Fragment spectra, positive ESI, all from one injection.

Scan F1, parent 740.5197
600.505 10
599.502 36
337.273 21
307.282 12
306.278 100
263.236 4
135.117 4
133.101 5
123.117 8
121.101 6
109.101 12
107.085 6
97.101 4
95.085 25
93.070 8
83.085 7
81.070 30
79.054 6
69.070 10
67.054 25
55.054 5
Level 3: PE 36:4 | C41H74NO8P | [M+H]+. Eluted at 8.5 min.
Peak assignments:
  55.054 C4H7+
  67.054 C5H7+
  69.070 C5H9+
  79.054 C6H7+
  81.070 C6H9+
  83.085 C6H11+
  93.070 C7H9+
  95.085 C7H11+
  97.101 C7H13+
  107.085 C8H11+
  109.101 C8H13+
  121.101 C9H13+
  123.117 C9H15+
  133.101 C10H13+
  135.117 C10H15+
  263.236 C18H31O+
  306.278 C20H36NO+
  337.273 C21H37O3+
  599.502 C39H67O4+

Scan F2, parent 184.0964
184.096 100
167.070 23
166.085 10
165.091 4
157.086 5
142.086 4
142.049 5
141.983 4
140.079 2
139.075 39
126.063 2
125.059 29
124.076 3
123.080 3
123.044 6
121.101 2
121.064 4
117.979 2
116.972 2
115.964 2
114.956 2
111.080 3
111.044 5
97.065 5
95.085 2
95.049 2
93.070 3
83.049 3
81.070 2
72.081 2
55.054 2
C9H14NO3+; most likely C9H13NO3 as [M+H]+. No structure assigned. Eluted at 8.5 min.
Peak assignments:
  55.054 C4H7+
  72.081 C4H10N+
  81.070 C6H9+
  83.049 C5H7O+
  93.070 C7H9+
  95.049 C6H7O+
  95.085 C7H11+
  97.065 C6H9O+
  111.044 C6H7O2+
  111.080 C7H11O+
  121.064 C8H9O+
  123.044 C7H7O2+
  123.080 C8H11O+
  124.076 C7H10NO+
  125.059 C7H9O2+
  139.075 C8H11O2+
  142.049 C6H8NO3+
  142.086 C7H12NO2+
  157.086 C8H13O3+
  166.085 C9H12NO2+
  167.070 C9H11O3+
  184.096 C9H14NO3+ precursor
Candidates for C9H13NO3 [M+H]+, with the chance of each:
  3-Aipta, CC(=O)C1=C(O)C(C(C)C)NC1=O 15%
  other 85%

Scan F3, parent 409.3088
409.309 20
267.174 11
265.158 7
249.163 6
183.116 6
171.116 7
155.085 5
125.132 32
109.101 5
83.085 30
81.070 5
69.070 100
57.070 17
Composition C28H41O2+; not identified further. Eluted at 8.6 min.
Peak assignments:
  57.070 C4H9+
  69.070 C5H9+
  81.070 C6H9+
  83.085 C6H11+
  109.101 C8H13+
  125.132 C9H17+
  155.085 C12H11+
  171.116 C13H15+
  183.116 C14H15+
  249.163 C19H21+
  265.158 C19H21O+
  267.174 C19H23O+
  409.309 C28H41O2+ precursor
Candidates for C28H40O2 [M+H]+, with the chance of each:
  Tricholimbrin C, Cc1c2c(cc3c1CCC1(C)C3C(=O)CC1C(C)C=CC(C)C(C)C)CCC(O)C2 8%
  Citreoanthrasteroide A, Cc1c2c(cc3c1C(=O)CC1(C)C3CCC1C(C)C=CC(C)C(C)C)CCC(O)C2 3%
  other 89%

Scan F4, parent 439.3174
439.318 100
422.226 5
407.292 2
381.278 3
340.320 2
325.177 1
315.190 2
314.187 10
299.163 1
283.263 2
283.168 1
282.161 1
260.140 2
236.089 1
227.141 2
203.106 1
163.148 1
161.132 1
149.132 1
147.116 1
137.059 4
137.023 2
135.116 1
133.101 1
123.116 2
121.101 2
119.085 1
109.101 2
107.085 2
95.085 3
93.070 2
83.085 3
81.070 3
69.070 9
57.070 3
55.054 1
Composition C29H43O3+; not identified further. Eluted at 8.6 min.
Peak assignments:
  55.054 C4H7+
  57.070 C4H9+
  69.070 C5H9+
  81.070 C6H9+
  83.085 C6H11+
  93.070 C7H9+
  95.085 C7H11+
  107.085 C8H11+
  109.101 C8H13+
  119.085 C9H11+
  121.101 C9H13+
  123.116 C9H15+
  133.101 C10H13+
  135.116 C10H15+
  137.023 C7H5O3+
  137.059 C8H9O2+
  147.116 C11H15+
  149.132 C11H17+
  161.132 C12H17+
  163.148 C12H19+
  203.106 C13H15O2+
  260.140 C16H20O3+•
  282.161 C19H22O2+•
  283.168 C19H23O2+
  283.263 C18H35O2+
  299.163 C19H23O3+
  314.187 C20H26O3+•
  381.278 C26H37O2+
  407.292 C28H39O2+
  439.318 C29H43O3+ precursor

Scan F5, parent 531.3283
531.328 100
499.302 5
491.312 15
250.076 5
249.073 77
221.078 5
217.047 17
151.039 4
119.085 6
C29H48NaO7+; most likely C29H48O7 as [M+Na]+. No structure assigned. Eluted at 8.6 min.
Peak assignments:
  119.085 C9H11+
  151.039 C8H7O3+
  217.047 C10H10NaO4+
  221.078 C10H14NaO4+
  249.073 C11H14NaO5+
  499.302 C28H44NaO6+
  531.328 C29H48NaO7+ precursor

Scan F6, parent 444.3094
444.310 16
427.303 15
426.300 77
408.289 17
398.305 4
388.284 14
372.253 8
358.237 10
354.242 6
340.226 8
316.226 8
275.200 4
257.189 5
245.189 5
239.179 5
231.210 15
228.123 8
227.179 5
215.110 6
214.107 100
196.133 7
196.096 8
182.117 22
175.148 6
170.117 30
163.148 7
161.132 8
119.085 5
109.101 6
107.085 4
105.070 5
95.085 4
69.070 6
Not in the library, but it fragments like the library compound (CCC(C)c1c(O)c(C(=O)C2C3C(C)CC(C)CC3C=CC2C2(C)OC2C)c(O)n1C) offset by +14.0157 = +CH2. Ion C27H42NO4+, neutral C27H41NO4. Likely change: one more CH2 (methylated form or homolog). Treat the relationship as a lead only. Eluted at 8.6 min.
Peak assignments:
  69.070 C5H9+
  95.085 C7H11+
  105.070 C8H9+
  107.085 C8H11+
  109.101 C8H13+
  119.085 C9H11+
  161.132 C12H17+
  163.148 C12H19+
  170.117 C9H16NO2+
  175.148 C13H19+
  182.117 C10H16NO2+
  196.096 C10H14NO3+
  196.133 C11H18NO2+
  214.107 C10H16NO4+
  227.179 C17H23+
  228.123 C11H18NO4+
  231.210 C17H27+
  239.179 C18H23+
  245.189 C17H25O+
  257.189 C18H25O+
  275.200 C18H27O2+
  316.226 C20H30NO2+
  340.226 C22H30NO2+
  354.242 C23H32NO2+
  358.237 C22H32NO3+
  372.253 C23H34NO3+
  388.284 C24H38NO3+
  398.305 C26H40NO2+
  408.289 C27H38NO2+
  426.300 C27H40NO3+
  444.310 C27H42NO4+ precursor

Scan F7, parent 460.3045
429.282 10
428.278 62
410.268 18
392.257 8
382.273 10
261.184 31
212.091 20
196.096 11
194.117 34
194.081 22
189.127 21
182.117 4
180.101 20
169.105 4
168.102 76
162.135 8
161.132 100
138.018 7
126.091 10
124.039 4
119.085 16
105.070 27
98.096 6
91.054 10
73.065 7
Composition C27H42NO5+; not identified further. Eluted at 8.7 min.
Peak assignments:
  73.065 C4H9O+
  91.054 C7H7+
  98.096 C6H12N+
  105.070 C8H9+
  119.085 C9H11+
  124.039 C6H6NO2+
  126.091 C7H12NO+
  138.018 C6H4NO3+
  161.132 C12H17+
  168.102 C9H14NO2+
  180.101 C10H14NO2+
  182.117 C10H16NO2+
  189.127 C13H17O+
  194.081 C10H12NO3+
  194.117 C11H16NO2+
  196.096 C10H14NO3+
  212.091 C10H14NO4+
  261.184 C17H25O2+
  382.273 C25H36NO2+
  392.257 C26H34NO2+
  410.268 C26H36NO3+
  428.278 C26H38NO4+

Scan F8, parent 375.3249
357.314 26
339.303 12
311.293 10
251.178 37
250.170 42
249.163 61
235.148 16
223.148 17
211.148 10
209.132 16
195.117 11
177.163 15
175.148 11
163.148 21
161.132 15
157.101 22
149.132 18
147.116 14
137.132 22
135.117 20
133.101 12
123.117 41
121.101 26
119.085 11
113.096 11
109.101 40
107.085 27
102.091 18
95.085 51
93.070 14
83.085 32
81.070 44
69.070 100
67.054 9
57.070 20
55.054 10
Composition C25H43O2+; not identified further. Class: Prenol lipids. Eluted at 8.7 min.
Peak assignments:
  55.054 C4H7+
  57.070 C4H9+
  67.054 C5H7+
  69.070 C5H9+
  81.070 C6H9+
  83.085 C6H11+
  93.070 C7H9+
  95.085 C7H11+
  107.085 C8H11+
  109.101 C8H13+
  113.096 C7H13O+
  119.085 C9H11+
  121.101 C9H13+
  123.117 C9H15+
  133.101 C10H13+
  135.117 C10H15+
  137.132 C10H17+
  147.116 C11H15+
  149.132 C11H17+
  157.101 C12H13+
  161.132 C12H17+
  163.148 C12H19+
  175.148 C13H19+
  177.163 C13H21+
  311.293 C20H39O2+
  339.303 C25H39+
  357.314 C25H41O+

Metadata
Source: Alternaria
Mass spectrometer: Q Exactive
Time: 3 weeks
Extract: ethyl acetate
Method: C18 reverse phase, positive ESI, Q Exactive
Material: fungal culture extract
Title: Chemical and Genetic Fungal Diversity
MassIVE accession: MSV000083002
